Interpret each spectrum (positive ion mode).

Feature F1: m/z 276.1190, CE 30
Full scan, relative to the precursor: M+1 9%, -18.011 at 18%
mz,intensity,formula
276.1188,100,C10H18N3O6+ (precursor)
258.1084,19,C10H16N3O5+ (loss of H2O)
84.0448,11,C4H6NO+
114.0662,10,C4H8N3O+
84.0813,9,C5H10N+
130.0500,9,C5H8NO3+
147.1128,8,C6H15N2O2+
132.0768,7,C4H10N3O2+
130.0864,6,C6H12NO2+
170.0562,6,C6H8N3O3+
259.0922,5,C10H15N2O6+ (loss of NH3)
240.0980,5,C10H14N3O4+ (loss of 2 H2O)
147.0765,4,C5H11N2O3+
241.0817,4,C10H13N2O5+ (loss of H2O + NH3)
186.0875,3,C7H12N3O3+ (loss of C3H6O3)
98.0601,3,C5H8NO+
83.0608,3,C4H7N2+
74.0713,2,
210.0872,2,C9H12N3O3+ (loss of CH6O3)
90.0553,2,C3H8NO2+
184.0722,2,C7H10N3O3+ (loss of C3H8O3)
116.0706,2,
Interpretation: Best ion formula, uncertain: C10H18N3O6+. Class: Carboxylic acids and derivatives. (p = 0.81). Elutes at 1.1 min.

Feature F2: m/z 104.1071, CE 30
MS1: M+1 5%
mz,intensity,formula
104.1071,100,C5H14NO+ (precursor)
60.0810,17,C3H10N+ protonated trimethylamine
58.0654,16,C3H8N+ dimethyliminium
87.0445,1,
Interpretation: C5H14NO, seen as [M]+; assigned to Choline, C[N+](C)(C)CCO. (p = 0.93). Elutes at 1.1 min.
Ranked candidates for C5H14NO [M]+: Choline, C[N+](C)(C)CCO: 0.93; none of these: 0.07

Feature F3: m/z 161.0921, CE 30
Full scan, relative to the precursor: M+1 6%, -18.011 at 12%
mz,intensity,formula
90.0553,100,C3H8NO2+ (loss of C3H5NO)
161.0910,46,C6H13N2O3+ (precursor)
115.0864,17,C5H11N2O+ (loss of CH2O2)
144.0665,11,C6H10NO3+ (loss of NH3)
84.0446,9,C4H6NO+ (loss of C2H7NO2)
115.0946,4,
56.0496,3,
Interpretation: C6H13N2O3+; most likely C6H12N2O3 as [M+H]+. No structure assigned. (p = 0.96). Elutes at 1.1 min.
Ranked candidates for C6H12N2O3 [M+H]+: alanyl-L-alanine, CC(N)C(=O)NC(C)C(=O)O: 0.26; methyl 2-[[(2S)-2-aminopropanoyl]amino]acetate, COC(=O)CNC(=O)C(C)N: 0.12; beta-Ala-Ala, CC(NC(=O)CCN)C(=O)O: 0.05; none of these: 0.57

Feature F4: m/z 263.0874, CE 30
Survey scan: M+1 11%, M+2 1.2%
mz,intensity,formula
263.0875,100,C9H15N2O7+ (precursor)
130.0499,74,C5H8NO3+
148.0604,65,C5H10NO4+
217.0820,49,C8H13N2O5+ (loss of CH2O2)
70.0288,48,C3H4NO+
84.0448,39,C4H6NO+
102.0550,36,C4H8NO2+
245.0766,21,C9H13N2O6+ (loss of H2O)
74.0236,17,C2H4NO2+
88.0396,16,C3H6NO2+
228.0498,11,C9H10NO6+ (loss of H2O + NH3)
199.0714,8,C8H11N2O4+ (loss of CH2O2 + H2O)
182.0449,7,C8H8NO4+ (loss of CH7NO3)
84.0813,6,C5H10N+
134.0444,5,C4H8NO4+
185.0558,5,C7H9N2O4+ (loss of C2H6O3)
132.0765,4,
132.1020,4,C6H14NO2+
227.0661,4,C9H11N2O5+ (loss of 2 H2O)
172.0608,4,C7H10NO4+ (loss of C2H5NO3)
136.0398,3,C7H6NO2+
210.0395,3,C9H8NO5+ (loss of 2 H2O + NH3)
Interpretation: Ion formula C9H15N2O7+; adduct and structure open. (p = 1.00). Elutes at 1.1 min.

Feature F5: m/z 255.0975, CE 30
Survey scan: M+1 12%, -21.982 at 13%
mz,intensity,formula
123.0552,100,C6H7N2O+
133.0495,4,C5H9O4+
84.0811,3,
57.0338,3,C3H5O+
110.0712,3,
73.0284,2,C3H5O2+
85.0288,2,C4H5O2+
255.0989,2,C11H15N2O5+ (precursor)
115.0389,2,C5H7O3+
Interpretation: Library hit: Nicotinamide riboside; C11H15N2O5; [M]+; C1(O)C(CO)OC([n+]2cccc(C(N)=O)c2)C1O. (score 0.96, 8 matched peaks). Elutes at 1.1 min.

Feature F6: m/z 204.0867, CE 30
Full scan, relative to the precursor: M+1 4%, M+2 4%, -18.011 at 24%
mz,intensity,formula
138.0550,100,C7H8NO2+ (loss of CH6O3)
126.0550,57,C6H8NO2+ (loss of C2H6O3)
144.0656,52,C6H10NO3+ (loss of C2H4O2)
204.0858,26,C8H14NO5+ (precursor)
186.0758,23,C8H12NO4+ (loss of H2O)
84.0448,20,C4H6NO+
168.0657,19,C8H10NO3+ (loss of 2 H2O)
98.0603,14,C5H8NO+
96.0447,12,C5H6NO+
60.0446,12,C2H6NO+
158.0812,11,
97.0285,6,C5H5O2+
140.0705,5,
127.0389,5,C6H7O3+ (loss of C2H7NO2)
56.0497,4,
109.0284,4,C6H5O2+ (loss of C2H9NO3)
114.0551,3,C5H8NO2+ (loss of C3H6O3)
84.0813,3,
124.0393,3,C6H6NO2+ (loss of C2H8O3)
70.0651,3,
108.0444,3,C6H6NO+ (loss of C2H8O4)
170.0448,3,
Interpretation: C8H15NO6, seen as [M+H-H2O]+. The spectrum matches N-acetylglucosamine, CC(O)=NC1C(O)OC(CO)C(O)C1O (MSI level 2). Ambiguous: N-Acetyl-D-Mannosamine (CC(=O)NC(C=O)C(O)C(O)C(O)CO) fits too. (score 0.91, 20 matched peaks). Elutes at 1.1 min.

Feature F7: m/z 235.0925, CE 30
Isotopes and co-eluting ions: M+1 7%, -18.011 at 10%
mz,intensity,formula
217.0820,100,C8H13N2O5+ (loss of H2O)
144.0657,84,C6H10NO3+ (loss of C2H5NO3)
120.0655,60,C4H10NO3+
74.0600,45,C3H8NO+
70.0288,38,C3H4NO+
235.0921,36,C8H15N2O6+ (precursor)
102.0551,29,C4H8NO2+
74.0237,24,C2H4NO2+
200.0554,20,C8H10NO5+ (loss of H2O + NH3)
189.0870,20,C7H13N2O4+ (loss of CH2O2)
171.0767,18,C7H11N2O3+ (loss of CH2O2 + H2O)
88.0397,10,C3H6NO2+
98.0603,10,C5H8NO+
56.0498,9,C3H6N+
60.0446,9,C2H6NO+
130.0500,8,C5H8NO3+
148.0608,7,C5H10NO4+ (loss of C3H5NO2)
106.0501,6,C3H8NO3+
84.0812,6,C5H10N+
84.0450,5,C4H6NO+
154.0496,5,C7H8NO3+ (loss of CH7NO3)
70.0651,4,C4H8N+
Interpretation: Ion formula C8H15N2O6+; adduct and structure open. (p = 1.00). Elutes at 1.1 min.

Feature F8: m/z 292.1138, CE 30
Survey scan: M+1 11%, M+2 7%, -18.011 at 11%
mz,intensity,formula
274.1034,100,C10H16N3O6+ (loss of H2O)
256.0929,90,C10H14N3O5+ (loss of 2 H2O)
159.0764,72,C6H11N2O3+
120.0655,65,C4H10NO3+
173.0558,31,C6H9N2O4+
145.0608,31,C5H9N2O3+
74.0600,30,C3H8NO+
201.0872,25,C8H13N2O4+ (loss of C2H5NO3)
292.1116,25,C10H18N3O7+ (precursor)
70.0288,22,C3H4NO+
217.0820,20,C8H13N2O5+ (loss of C2H5NO2)
102.0551,17,C4H8NO2+
257.0765,17,C10H13N2O6+ (loss of H2O + NH3)
210.0877,16,C9H12N3O3+ (loss of CH6O4)
228.0985,16,C9H14N3O4+ (loss of CH2O2 + H2O)
177.0871,14,C6H13N2O4+
203.0662,14,C7H11N2O5+ (loss of C3H7NO2)
127.0502,13,C5H7N2O2+
60.0446,12,C2H6NO+
187.0714,11,C7H11N2O4+
84.0449,11,C4H6NO+
171.0764,10,C7H11N2O3+
Interpretation: C10H18N3O7+; most likely C10H17N3O7 as [M+H]+. No structure assigned. (p = 1.00). Elutes at 1.1 min.
Ranked candidates for C10H17N3O7 [M+H]+: Asp-Gly-Thr, CC(O)C(NC(=O)CNC(=O)C(N)CC(=O)O)C(=O)O: 0.11; none of these: 0.89

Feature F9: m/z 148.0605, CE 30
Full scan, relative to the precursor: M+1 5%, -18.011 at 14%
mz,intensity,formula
84.0448,100,C4H6NO+ (loss of CH2O2 + H2O)
102.0551,40,C4H8NO2+ (loss of CH2O2)
130.0499,30,C5H8NO3+ (loss of H2O)
148.0605,10,C5H10NO4+ (precursor)
88.0397,7,
60.0810,4,
85.0288,2,C4H5O2+ (loss of CH5NO2)
Interpretation: Putatively glutamic acid (C5H9NO4, [M+H]+): NC(CCC(=O)O)C(=O)O. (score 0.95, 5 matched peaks) Possibly an in-source product of F4. Elutes at 1.1 min.

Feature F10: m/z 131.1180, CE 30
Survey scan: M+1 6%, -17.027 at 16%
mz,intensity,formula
114.0913,100,C6H12NO+ (loss of NH3)
72.0808,43,C4H10N+ (loss of C2H5NO)
90.0553,28,
131.1179,18,C6H15N2O+ (precursor)
84.0813,14,C5H10N+ (loss of CH5NO)
72.0444,9,C3H6NO+ (loss of C3H9N)
86.0969,8,C5H12N+ (loss of CH3NO)
60.0445,2,C2H6NO+ (loss of C4H9N)
85.0482,2,
85.0403,2,
69.0699,2,
85.0847,2,
Interpretation: [M+H]+, C6H14N2O, CC(=O)NCCCCN, N-acetylputrescine [level 2]. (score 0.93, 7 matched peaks). Elutes at 1.1 min.

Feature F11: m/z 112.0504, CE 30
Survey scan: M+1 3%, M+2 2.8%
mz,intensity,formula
112.0504,100,C4H6N3O+ (precursor)
95.0242,8,C4H3N2O+ (loss of NH3)
69.0448,3,C3H5N2+ (loss of HNCO)
84.0812,2,
67.0543,1,
94.0402,1,C4H4N3+ (loss of H2O)
70.0651,1,
Interpretation: Ion formula C4H6N3O+; adduct and structure open. (p = 1.00). Elutes at 1.1 min.

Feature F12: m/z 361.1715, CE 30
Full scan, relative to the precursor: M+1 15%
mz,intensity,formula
361.1715,100,C14H25N4O7+ (precursor)
256.1293,12,C11H18N3O4+
319.1609,7,C12H23N4O6+ (loss of C2H2O)
112.0504,6,C4H6N3O+
70.0652,5,C4H8N+
343.1617,4,C14H23N4O6+ (loss of H2O)
116.0705,4,C5H10NO2+
158.0803,3,
204.0979,3,C7H14N3O4+
302.1349,2,C12H20N3O6+ (loss of C2H5NO)
84.0812,2,C5H10N+
147.1124,2,C6H15N2O2+
217.1296,2,C8H17N4O3+
262.1389,2,C10H20N3O5+ (loss of C4H5NO2)
129.1023,2,C6H13N2O+
238.1187,2,C11H16N3O3+
98.0601,2,C5H8NO+
115.0864,2,C5H11N2O+
72.0807,2,C4H10N+
175.1204,2,
274.1403,1,C11H20N3O5+ (loss of C3H5NO2)
157.0968,1,C7H13N2O2+
Interpretation: C14H25N4O7+; most likely C14H24N4O7 as [M+H]+. No structure assigned. Class: Carboxylic acids and derivatives. (p = 0.77). Elutes at 1.1 min.
Ranked candidates for C14H24N4O7 [M+H]+: CC(=O)NC(CCCN=C1NC(=O)C(CC(O)C(O)CO)N1)C(=O)O (in silico): 0.15; CC(=O)NC(CCCN=C1NC(C)(O)C(O)C(C)(C(=O)O)N1)C(=O)O: 0.06; none of these: 0.79

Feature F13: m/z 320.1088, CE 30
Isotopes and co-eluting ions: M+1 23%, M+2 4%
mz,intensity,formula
148.0605,100,C5H10NO4+
102.0551,57,C4H8NO2+
245.0769,53,C9H13N2O6+ (loss of C2H5NO2)
187.0714,52,C7H11N2O4+
320.1077,51,C11H18N3O8+ (precursor)
159.0765,44,C6H11N2O3+
130.0500,42,C5H8NO3+
127.0503,40,C5H7N2O2+
84.0449,40,C4H6NO+
217.0822,40,C8H13N2O5+
284.0880,32,C11H14N3O6+ (loss of 2 H2O)
205.0820,32,C7H13N2O5+
70.0288,30,C3H4NO+
145.0609,30,C5H9N2O3+
302.0980,30,C11H16N3O7+ (loss of H2O)
173.0558,30,C6H9N2O4+
70.0652,21,C4H8N+
256.0927,20,C10H14N3O5+ (loss of CH2O2 + H2O)
274.1398,19,
170.0451,16,C7H8NO4+
238.0822,14,C10H12N3O4+ (loss of CH6O4)
182.0450,11,C8H8NO4+
Interpretation: C11H18N3O8+; most likely C11H17N3O8 as [M+H]+. No structure assigned. (p = 0.98). Elutes at 1.1 min.
Ranked candidates for C11H17N3O8 [M+H]+: Asp-Gly-Glu, NC(CC(=O)O)C(=O)NCC(=O)NC(CCC(=O)O)C(=O)O: 0.26; NC(CC(=O)NCC(=O)NC(CCC(=O)O)C(=O)O)C(=O)O (in silico): 0.04; none of these: 0.70

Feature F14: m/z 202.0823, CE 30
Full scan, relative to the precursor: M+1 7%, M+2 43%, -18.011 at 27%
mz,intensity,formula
114.0662,100,C4H8N3O+ (loss of C3H4O3)
202.0835,23,C7H12N3O4+ (precursor)
Interpretation: Ion formula C7H12N3O4+; adduct and structure open. May be an in-source fragment. (p = 0.98). Elutes at 1.1 min.

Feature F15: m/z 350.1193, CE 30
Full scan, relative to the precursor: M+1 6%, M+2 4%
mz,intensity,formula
148.0605,100,C5H10NO4+
332.1071,62,
203.0663,57,C7H11N2O5+
130.0500,51,C5H8NO3+
259.0924,51,C10H15N2O6+ (loss of C2H5NO3)
217.0819,47,C8H13N2O5+
350.1168,47,C12H20N3O9+ (precursor)
102.0550,41,C4H8NO2+
157.0609,34,C6H9N2O3+
175.0716,34,C6H11N2O4+
84.0449,32,C4H6NO+
129.0659,29,C5H9N2O2+
60.0446,28,C2H6NO+
70.0287,25,C3H4NO+
314.0959,23,
235.0924,22,C8H15N2O6+
245.0767,22,C9H13N2O6+
199.0712,19,C8H11N2O4+
185.0559,16,C7H9N2O4+
171.0769,14,C7H11N2O3+
88.0398,14,C3H6NO2+
286.1030,13,C11H16N3O6+ (loss of CH2O2 + H2O)
Interpretation: C12H20N3O9+; most likely C12H19N3O9 as [M+H]+. No structure assigned. (p = 1.00). Elutes at 1.1 min.
Ranked candidates for C12H19N3O9 [M+H]+: NC(CC(=O)NC(CO)C(=O)NC(CCC(=O)O)C(=O)O)C(=O)O (in silico): 0.12; Asp-Ser-Glu, NC(CC(=O)O)C(=O)NC(CO)C(=O)NC(CCC(=O)O)C(=O)O: 0.04; none of these: 0.84

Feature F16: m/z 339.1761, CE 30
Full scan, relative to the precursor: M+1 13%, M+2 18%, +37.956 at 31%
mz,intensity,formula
118.0862,100,C5H12NO2+
101.0599,25,C5H9O2+
100.0759,8,C5H10NO+
147.1129,4,
84.0813,3,
222.0547,3,
55.0544,2,
Interpretation: Level 4: C13H26N2O8 | [M+H]+. Elutes at 1.1 min.

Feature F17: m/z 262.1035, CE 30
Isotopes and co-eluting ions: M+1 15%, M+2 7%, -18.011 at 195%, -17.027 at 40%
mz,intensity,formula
173.0559,100,C6H9N2O4+ (loss of C3H7NO2)
147.0765,62,C5H11N2O3+
145.0609,58,C5H9N2O3+
90.0553,56,C3H8NO2+
262.1033,51,C9H16N3O6+ (precursor)
159.0764,48,C6H11N2O3+
70.0288,45,C3H4NO+
127.0502,45,C5H7N2O2+
198.0876,43,C8H12N3O3+ (loss of CH2O2 + H2O)
244.0933,42,C9H14N3O5+ (loss of H2O)
187.0716,32,C7H11N2O4+ (loss of C2H5NO2)
226.0828,20,C9H12N3O4+ (loss of 2 H2O)
130.0500,18,C5H8NO3+
84.0813,17,C5H10N+
74.0236,16,C2H4NO2+
101.0711,15,C4H9N2O+
84.0448,12,C4H6NO+
216.0988,11,C8H14N3O4+ (loss of CH2O2)
100.0395,10,C4H6NO2+
129.0657,9,C5H9N2O2+
99.0555,9,C4H7N2O+
128.0341,8,C5H6NO3+
Interpretation: C9H16N3O6+; most likely C9H15N3O6 as [M+H]+. No structure assigned. (p = 0.99). Elutes at 1.1 min.
Ranked candidates for C9H15N3O6 [M+H]+: CC(NC(=O)CNC(=O)CC(N)C(=O)O)C(=O)O (in silico): 0.07; Asp-Gly-Ala, CC(NC(=O)CNC(=O)C(N)CC(=O)O)C(=O)O: 0.05; none of these: 0.88

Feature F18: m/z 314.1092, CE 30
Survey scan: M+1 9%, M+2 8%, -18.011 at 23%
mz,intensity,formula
314.1090,100,C11H16N5O6+ (precursor)
152.0568,89,C5H6N5O+
296.0993,29,C11H14N5O5+ (loss of H2O)
117.0547,10,C5H9O3+
99.0443,7,C5H7O2+
278.0883,6,C11H12N5O4+ (loss of 2 H2O)
194.0676,5,C7H8N5O2+
176.0567,5,C7H6N5O+
202.0726,4,C9H8N5O+
213.0868,4,C9H13N2O4+
232.0833,4,C10H10N5O2+ (loss of CH6O4)
84.0812,3,
164.0568,3,
178.0724,3,
69.0334,3,
260.0775,3,
214.0730,3,
110.0714,3,
250.0945,3,
85.0289,2,
124.0395,2,
81.0339,2,
Interpretation: C11H16N5O6+; most likely C11H15N5O6 as [M+H]+. No structure assigned. (p = 0.93). Elutes at 1.1 min.
Ranked candidates for C11H15N5O6 [M+H]+: O=c1[nH]c(NC2OC(CO)C(O)C(O)C2O)nc2nc[nH]c12: 0.06; O=c1[nH]c(NC2C(O)OC(CO)C(O)C2O)nc2nc[nH]c12 (in silico): 0.05; none of these: 0.89

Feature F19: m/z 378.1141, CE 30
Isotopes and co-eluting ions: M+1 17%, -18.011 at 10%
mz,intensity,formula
148.0605,100,C5H10NO4+
245.0769,91,C9H13N2O6+
231.0612,85,C8H11N2O6+
378.1130,70,C13H20N3O10+ (precursor)
185.0559,68,C7H9N2O4+
217.0819,65,C8H13N2O5+
102.0551,58,C4H8NO2+
88.0397,54,C3H6NO2+
130.0500,53,C5H8NO3+
70.0288,40,C3H4NO+
84.0448,37,C4H6NO+
263.0872,30,C9H15N2O7+
360.1038,30,C13H18N3O9+ (loss of H2O)
158.0448,27,C6H8NO4+
203.0661,25,C7H11N2O5+
342.0930,21,C13H16N3O8+ (loss of 2 H2O)
182.0448,18,C8H8NO4+
199.0717,15,C8H11N2O4+
134.0449,15,C4H8NO4+
314.0981,12,C12H16N3O7+ (loss of CH2O2 + H2O)
157.0611,11,C6H9N2O3+
228.0505,11,C9H10NO6+
Interpretation: C13H20N3O10+; most likely C13H19N3O10 as [M+H]+. No structure assigned. (p = 1.00). Elutes at 1.1 min.
Ranked candidates for C13H19N3O10 [M+H]+: Asp-Asp-Glu, NC(CC(=O)O)C(=O)NC(CC(=O)O)C(=O)NC(CCC(=O)O)C(=O)O: 0.30; Asp-Glu-Asp, NC(CC(=O)O)C(=O)NC(CCC(=O)O)C(=O)NC(CC(=O)O)C(=O)O: 0.06; Glu-Asp-Asp, NC(CCC(=O)O)C(=O)NC(CC(=O)O)C(=O)NC(CC(=O)O)C(=O)O: 0.03; none of these: 0.61

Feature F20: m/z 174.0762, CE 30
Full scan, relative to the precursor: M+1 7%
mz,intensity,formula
128.0706,100,C6H10NO2+ (loss of CH2O2)
174.0757,46,C7H12NO4+ (precursor)
114.0549,25,C5H8NO2+ (loss of C2H4O2)
82.0656,10,C5H8N+ (loss of C2H4O4)
70.0651,6,C4H8N+
Interpretation: C7H12NO4+; most likely C7H11NO4 as [M+H]+. No structure assigned. Class: Carboxylic acids and derivatives. (p = 0.96). Elutes at 1.1 min.

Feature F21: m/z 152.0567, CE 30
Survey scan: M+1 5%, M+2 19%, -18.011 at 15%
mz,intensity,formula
152.0568,100,C5H6N5O+ (precursor)
135.0302,6,C5H3N4O+ (loss of NH3)
59.0732,3,
58.0654,2,
110.0350,2,C4H4N3O+ (loss of CH2N2)
84.0811,1,
Interpretation: Ion formula C5H6N5O+; adduct and structure open. (p = 1.00). Elutes at 1.1 min.

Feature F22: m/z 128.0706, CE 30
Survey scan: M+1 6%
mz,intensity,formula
82.0656,100,C5H8N+ (loss of CH2O2)
128.0706,51,C6H10NO2+ (precursor)
55.0545,25,C4H7+ (loss of C2H3NO2)
100.0758,4,C5H10NO+ (loss of CO)
Interpretation: Ion formula C6H10NO2+; adduct and structure open. (p = 1.00). Elutes at 1.1 min.
Ranked candidates: O=C(O)C1=NCCCC1 as [M+H]+: 0.16; Isoguvacine, O=C(O)C1=CCNCC1 as [M+H]+: 0.07; O=C(O)C1CCC(O)CN1 as [M+H-H2O]+: 0.04; 4-Methylene-proline, C=C1CNC(C(=O)O)C1 as [M+H]+: 0.04; none of these: 0.69

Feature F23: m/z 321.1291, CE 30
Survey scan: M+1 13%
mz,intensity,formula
321.1291,100,C12H21N2O8+ (precursor)
84.0813,52,C5H10N+
147.1129,36,C6H15N2O2+
130.0864,33,C6H12NO2+
303.1196,13,C12H19N2O7+ (loss of H2O)
212.0919,11,C10H14NO4+
257.1138,11,C11H17N2O5+ (loss of CH2O2 + H2O)
275.1236,10,C11H19N2O6+ (loss of CH2O2)
240.0867,9,C11H14NO5+ (loss of CH7NO3)
157.0973,9,C7H13N2O2+
258.0973,8,C11H16NO6+ (loss of CH5NO2)
198.0759,4,C9H12NO4+
194.0814,3,C10H12NO3+
112.0758,3,C6H10NO+
129.0182,3,C5H5O4+
129.1025,2,C6H13N2O+
222.0764,2,C11H12NO4+ (loss of CH9NO4)
239.1035,2,
148.0609,2,
221.0924,2,
285.1140,1,
111.0919,1,
Interpretation: C12H21N2O8+; most likely C12H20N2O8 as [M+H]+. No structure assigned. (p = 0.99). Elutes at 1.1 min.
Ranked candidates for C12H20N2O8 [M+H]+: NC(CCCCNC(=O)C(O)(CC(=O)O)CC(=O)O)C(=O)O: 0.16; NCCCCC(NC(=O)C(O)(CC(=O)O)CC(=O)O)C(=O)O (in silico): 0.03; NCCCCC(N)C(=O)OC(=O)CC(O)(CC(=O)O)C(=O)O: 0.03; NC(CCCCNC(=O)CC(O)(CC(=O)O)C(=O)O)C(=O)O (in silico): 0.03; none of these: 0.75

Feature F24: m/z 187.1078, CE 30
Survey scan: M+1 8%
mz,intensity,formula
70.0652,100,C4H8N+
187.1077,35,C8H15N2O3+ (precursor)
113.0709,9,C5H9N2O+ (loss of C3H6O2)
141.0659,8,C6H9N2O2+ (loss of C2H6O)
84.0812,3,
129.1019,3,
70.0289,2,
141.1022,2,
72.0808,2,
Interpretation: C8H15N2O3+; most likely C8H14N2O3 as [M+H]+. No structure assigned. (p = 0.81). Elutes at 1.1 min.
Ranked candidates for C8H14N2O3 [M+H]+: H-pro-ala-oh, CC(NC(=O)C1CCCN1)C(=O)O: 0.38; none of these: 0.62

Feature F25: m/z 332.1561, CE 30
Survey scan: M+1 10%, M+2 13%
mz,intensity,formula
332.1568,100,C12H22N5O6+ (precursor)
175.1191,31,C6H15N4O2+
70.0652,14,C4H8N+
158.0925,13,C6H12N3O2+
136.0620,8,C5H6N5+
116.0706,7,C5H10NO2+
112.0869,6,C5H10N3+
115.0865,5,C5H11N2O+
60.0559,5,
201.0984,3,C7H13N4O3+
158.0443,3,C6H8NO4+
70.0288,3,C3H4NO+
273.1201,3,C10H17N4O5+ (loss of C2H5NO)
272.1360,2,C10H18N5O4+ (loss of C2H4O2)
290.1468,2,C10H20N5O5+ (loss of C2H2O)
88.0397,2,C3H6NO2+
130.0975,2,C5H12N3O+
130.0502,2,C5H8NO3+
176.1027,2,C6H14N3O3+
114.0658,2,C4H8N3O+
113.0707,2,C5H9N2O+
314.1438,2,
Interpretation: C12H22N5O6+; most likely C12H21N5O6 as [M+H]+. No structure assigned. (p = 0.99). Elutes at 1.1 min.

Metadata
Instrument: Thermo Q Exactive Orbitrap
Run type: pooled QC
This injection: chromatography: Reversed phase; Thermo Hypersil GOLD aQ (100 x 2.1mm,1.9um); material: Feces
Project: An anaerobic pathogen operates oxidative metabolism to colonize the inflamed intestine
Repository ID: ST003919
